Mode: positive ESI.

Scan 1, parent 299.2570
Dominant [60-100%]:
69.0701 [C5H9+] 81.0700 [C6H9+] 83.0855 [C6H11+] 95.0854 [C7H11+] 97.1011 [C7H13+] 109.1012 [C8H13+] 283.2623
Major [25-60%]:
57.0703 [C4H9+] 123.1168 [C9H15+] 184.8915
ID: Composition C18H35O3+; not identified further. Class: Fatty Acyls. Observed at 330 s.

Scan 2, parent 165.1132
Dominant [60-100%]:
107.0603 [C6H7N2+ (C2H6N2 lost)] 148.0869 [C8H10N3+ (NH3 lost)]
Major [25-60%]:
124.0869 [C6H10N3+ (C2H3N lost)] 165.1134 [precursor]
Minor [5-25%]:
83.0604 [C4H7N2+ (C4H6N2 lost)] 84.9597 108.0636 149.0909
Trace [0-5%]:
66.0340 [C4H4N+ (C4H9N3 lost)] 125.0821
ID: Composition C8H13N4+; not identified further. Observed at 42 s.

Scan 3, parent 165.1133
Dominant [60-100%]:
107.0603 [C6H7N2+ (C2H6N2 lost)] 148.0868 [C8H10N3+ (NH3 lost)] 165.1134 [precursor]
Major [25-60%]:
124.0869 [C6H10N3+ (C2H3N lost)]
Minor [5-25%]:
83.0604 [C4H7N2+ (C4H6N2 lost)] 108.0636 149.0909
Trace [0-5%]:
59.0607 66.0340 [C4H4N+ (C4H9N3 lost)] 125.0822
ID: Composition C8H13N4+; not identified further. Observed at 461 s.

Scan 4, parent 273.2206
Dominant [60-100%]:
273.2205 [precursor]
Minor [5-25%]:
201.1637 [C15H21+ (C4H8O lost)]
Trace [0-5%]:
97.0647 [C6H9O+] 111.0803 [C7H11O+] 121.0647 [C8H9O+] 135.0805 [C9H11O+] 145.1010 [C11H13+] 149.0959 [C10H13O+] 163.1115 [C11H15O+] 258.1966
ID: Ion C19H29O+, likely [M+H]+ of C19H28O; structure open. Observed at 338 s.

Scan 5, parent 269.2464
Dominant [60-100%]:
57.0703 [C4H9+] 69.0701 [C5H9+] 81.0699 [C6H9+] 95.0855 [C7H11+] 109.1012 [C8H13+] 141.0544 213.1271 269.2472 [precursor]
Major [25-60%]:
97.1012 [C7H13+] 227.1428
ID: Composition C17H33O2+; not identified further. Observed at 324 s.

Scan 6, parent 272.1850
Dominant [60-100%]:
195.1380 [C12H19O2+ (C2H7NO2 lost)]
Major [25-60%]:
255.1582 [C14H23O4+ (NH3 lost)]
Minor [5-25%]:
109.1024 [C8H13+] 139.0755 [C8H11O2+] 149.1344 [C11H17+] 196.1442 256.1665
Trace [0-5%]:
57.0705 [C4H9+] 95.0862 [C7H11+] 151.1496 [C11H19+]
ID: Composition C14H26NO4+; not identified further. Observed at 241 s.

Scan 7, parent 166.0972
Dominant [60-100%]:
124.0869 [C6H10N3+ (C2H2O lost)] 125.0822
Major [25-60%]:
166.0974 [precursor]
Minor [5-25%]:
59.0611 [C2H7N2+] 69.0451 [C3H5N2+ (C5H7NO lost)] 83.0612 [C4H7N2+ (C4H5NO lost)] 107.0613 [C6H7N2+ (C2H5NO lost)] 148.0888 [C8H10N3+ (H2O lost)]
Trace [0-5%]:
107.0499 125.9732
ID: Ion C8H12N3O+, likely [M+H]+ of C8H11N3O; structure open. Observed at 361 s.
Candidates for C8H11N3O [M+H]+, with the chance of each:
  N-(2,5-dimethylpyrimidin-4-yl)acetamide, CC(=O)Nc1nc(C)ncc1C (in silico) 0.09
  CC(=O)Nc1cnc(C)nc1C (in silico) 0.04
  CC(=O)Nc1nc(C)cnc1C (in silico) 0.04
  none of these 0.83

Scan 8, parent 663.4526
Dominant [60-100%]:
495.2655 [C30H40O4P+]
Major [25-60%]:
57.0703 327.0772 383.1404 [C22H24O4P+] 439.2027 [C26H32O4P+] 496.2698 551.3280 [C34H48O4P+] 607.3908 [C38H56O4P+ (C4H8 lost)]
Minor [5-25%]:
440.2076 552.3319
ID: Neutral formula C42H63O4P ([M+H]+); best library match Tris(2,4-di-tert-butylphenyl)phosphate, SMILES CC(C)(C)c1ccc(OP(=O)(Oc2ccc(C(C)(C)C)cc2C(C)(C)C)Oc2ccc(C(C)(C)C)cc2C(C)(C)C)c(C(C)(C)C)c1. Observed at 437 s.

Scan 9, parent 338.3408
Dominant [60-100%]:
69.0701 [C5H9+] 83.0855 [C6H11+] 97.1011 [C7H13+] 338.3409 [precursor]
Major [25-60%]:
57.0703 [C4H9+] 71.0857 [C5H11+] 81.0699 [C6H9+] 95.0854 [C7H11+] 111.1168 [C8H15+] 321.3145 [C22H41O+ (NH3 lost)]
ID: FA 22:1 amide, C22H43NO, [M+H]+ (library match). Observed at 342 s.

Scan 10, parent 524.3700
Dominant [60-100%]:
104.1069 [C5H14NO+] 184.0733 [C5H15NO4P+]
Minor [5-25%]:
86.0972 [C5H12N+]
Trace [0-5%]:
52.0736 60.0815 [C3H10N+] 101.8712 125.0014 185.0786 381.9546
ID: Fragments are those of a lysophosphatidylcholine. Mass fits LPC 18:0, C26H54NO7P, as [M+H]+. Branching and the place of the chain on the backbone are not determined. Observed at 316 s.

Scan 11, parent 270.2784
Dominant [60-100%]:
270.2784 [precursor]
Minor [5-25%]:
57.0703 [C4H9+] 71.0857 [C5H11+] 158.1538 [C9H20NO+]
Trace [0-5%]:
69.0707 [C5H9+] 95.0864 [C7H11+] 102.0923 [C5H12NO+] 109.1022 [C8H13+] 159.1591 184.8889
ID: Ion C17H36NO+, likely [M+H]+ of C17H35NO; structure open. Observed at 337 s.
Candidates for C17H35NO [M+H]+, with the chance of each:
  N,N-bis(2-ethylhexyl)formamide, CCCCC(CC)CN(C=O)CC(CC)CCCC 0.28
  N,N-dioctylformamide, CCCCCCCCN(C=O)CCCCCCCC 0.06
  N-octylnonanamide, CCCCCCCCNC(=O)CCCCCCCC 0.04
  none of these 0.62

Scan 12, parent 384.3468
Dominant [60-100%]:
338.3409 [C22H44NO+ (CH2O2 lost)]
Major [25-60%]:
57.0703 [C4H9+] 69.0701 [C5H9+] 71.0857 [C5H11+] 81.0699 [C6H9+] 83.0855 [C6H11+] 95.0854 [C7H11+] 97.1011 [C7H13+] 321.3143 [C22H41O+ (CH5NO2 lost)] 339.3444
ID: Ion C23H46NO3+, likely [M+H]+ of C23H45NO3; structure open. Observed at 341 s.

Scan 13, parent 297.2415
Dominant [60-100%]:
81.0701 [C6H9+] 83.0855 [C6H11+] 95.0854 [C7H11+] 97.1011 [C7H13+] 109.1024 [C8H13+] 184.8891
Major [25-60%]:
57.0703 [C4H9+] 69.0702 [C5H9+] 123.1182 [C9H15+] 233.8997
ID: Composition C18H33O3+; not identified further. Observed at 320 s.

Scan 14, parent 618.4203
Dominant [60-100%]:
73.0286 [C3H5O2+]
Major [25-60%]:
71.0857 [C5H11+] 89.0596 [C4H9O2+] 133.0859 [C6H13O3+]
Minor [5-25%]:
57.0703 [C4H9+] 85.1012 [C6H13+] 121.0647 [C8H9O+] 165.0908 [C10H13O2+] 247.2050 [C17H27O+] 291.2309 [C19H31O2+]
ID: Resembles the [M+NH4]+ spectrum of Nonoxynol-9 (CCCCCCCCCc1ccc(OCCOCCOCCOCCOCCOCCOCCOCCOCCO)cc1, m/z 634.4525); the precursor differs by -CH4. Formula C32H56O10, [M+NH4]+. The scaffold is a hypothesis. Observed at 329 s.

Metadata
MS platform: Q Exactive
Preparation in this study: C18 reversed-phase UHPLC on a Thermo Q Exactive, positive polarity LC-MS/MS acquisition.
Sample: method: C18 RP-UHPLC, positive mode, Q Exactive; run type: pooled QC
Title: ONR HumanStudy
Repository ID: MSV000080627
